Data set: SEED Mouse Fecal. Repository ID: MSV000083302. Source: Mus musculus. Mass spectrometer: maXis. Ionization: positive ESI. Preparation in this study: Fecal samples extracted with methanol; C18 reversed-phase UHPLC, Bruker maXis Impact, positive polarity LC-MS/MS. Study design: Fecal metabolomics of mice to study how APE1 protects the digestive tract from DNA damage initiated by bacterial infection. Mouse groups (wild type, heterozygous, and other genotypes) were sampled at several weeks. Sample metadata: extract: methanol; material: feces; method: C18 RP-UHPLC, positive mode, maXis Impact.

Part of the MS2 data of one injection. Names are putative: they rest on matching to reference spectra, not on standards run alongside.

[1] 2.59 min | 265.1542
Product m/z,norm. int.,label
120.0808,100,C8H10N+
72.0815,48,C4H10N+
166.0857,21,C9H12NO2+ loss of C5H9NO
145.0274,20,
121.0845,14,
110.0711,13,
103.0544,11,C8H7+
177.0523,11,
123.0819,8,
70.0656,6,
221.1250,6,
166.0508,6,
84.0820,6,
140.0688,5,
93.0694,5,C7H9+
146.0600,5,C9H8NO+
107.0490,5,C7H7O+
95.0849,5,
86.0980,5,
91.0556,5,
123.0537,5,
175.1131,5,
Interpretation: C14H20N2O3, [M+H]+: Valylphenylalanine or an isomer (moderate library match). C(N)(C(=O)NC(Cc1ccccc1)C(=O)O)C(C)C

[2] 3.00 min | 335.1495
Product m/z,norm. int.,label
175.0755,100,C11H11O2+
123.0441,75,C7H7O2+
149.0596,31,C9H9O2+
163.0746,27,C10H11O2+
176.0790,15,
137.0598,13,C8H9O2+
124.0479,8,
160.0501,7,
193.0852,7,C11H13O3+
161.0592,7,C10H9O2+
189.0905,6,C12H13O2+
86.0949,5,
120.0806,4,
299.1305,4,
121.0645,4,C8H9O+
135.0788,4,C9H11O+
150.0641,4,
173.1304,4,
151.0760,4,
130.0646,3,
129.0708,3,
181.0978,3,
Interpretation: Ion C18H23O6+, likely [M+H]+ of C18H22O6; structure open.

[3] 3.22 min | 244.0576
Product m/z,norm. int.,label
119.0854,100,C9H11+
137.0959,54,
91.0549,33,C7H7+
161.0963,22,
133.0977,17,
110.0723,16,
120.0879,13,
123.0800,12,C8H11O+
167.0714,12,
105.0690,11,C8H9+
117.0703,11,C9H9+
165.0914,10,
138.0969,8,
107.0877,7,
84.0824,7,
147.0805,7,C10H11O+ loss of CNNaO3
97.0647,7,C6H9O+
226.0304,6,
83.0481,6,C5H7O+
143.0859,6,
141.0675,5,
179.1046,5,
Interpretation: Ion C11H11NNaO4+, likely [M+Na]+ of C11H11NO4; structure open. Another ion of the same compound would help confirm this.

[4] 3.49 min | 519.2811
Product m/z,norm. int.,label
211.1448,100,C11H19N2O2+
120.0800,57,C8H10N+
116.0708,50,C5H10NO2+
263.1383,42,C14H19N2O3+
239.1392,42,C12H19N2O3+
229.1545,34,C11H21N2O3+
257.1487,24,C12H21N2O4+
86.0972,16,C5H12N+
425.2432,14,C25H33N2O4+ loss of CH6N2O3
206.1175,13,C12H16NO2+
212.1473,12,
156.0764,10,C6H10N3O2+
264.1409,9,
183.1491,8,C10H19N2O+
277.1908,7,C16H25N2O2+
117.0753,7,
230.1585,5,
121.0840,5,
386.2031,4,
240.1419,4,
426.2480,4,
220.1350,4,
Interpretation: Ion C26H39N4O7+, likely [M+H]+ of C26H38N4O7; structure open.

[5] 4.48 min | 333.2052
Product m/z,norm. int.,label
287.2012,100,C19H27O2+ loss of CH2O2
241.1948,80,C18H25+ loss of C2H4O4
209.1320,75,
251.1776,64,C19H23+ loss of CH6O4
269.1886,41,C19H25O+ loss of CH2O2 + H2O
185.1316,32,C14H17+
143.0841,32,C11H11+
131.0844,31,C10H11+
159.1151,24,C12H15+
147.1182,24,
205.1221,22,C13H17O2+
242.1989,22,
231.1401,19,
253.1929,16,C19H25+ loss of CH4O4
95.0848,16,C7H11+
105.0695,15,C8H9+
145.1003,15,C11H13+
173.1315,14,C13H17+
199.1496,14,
133.1011,13,C10H13+
288.2057,13,
121.1016,13,C9H13+
Interpretation: Ion C20H29O4+, likely [M+H]+ of C20H28O4; structure open.
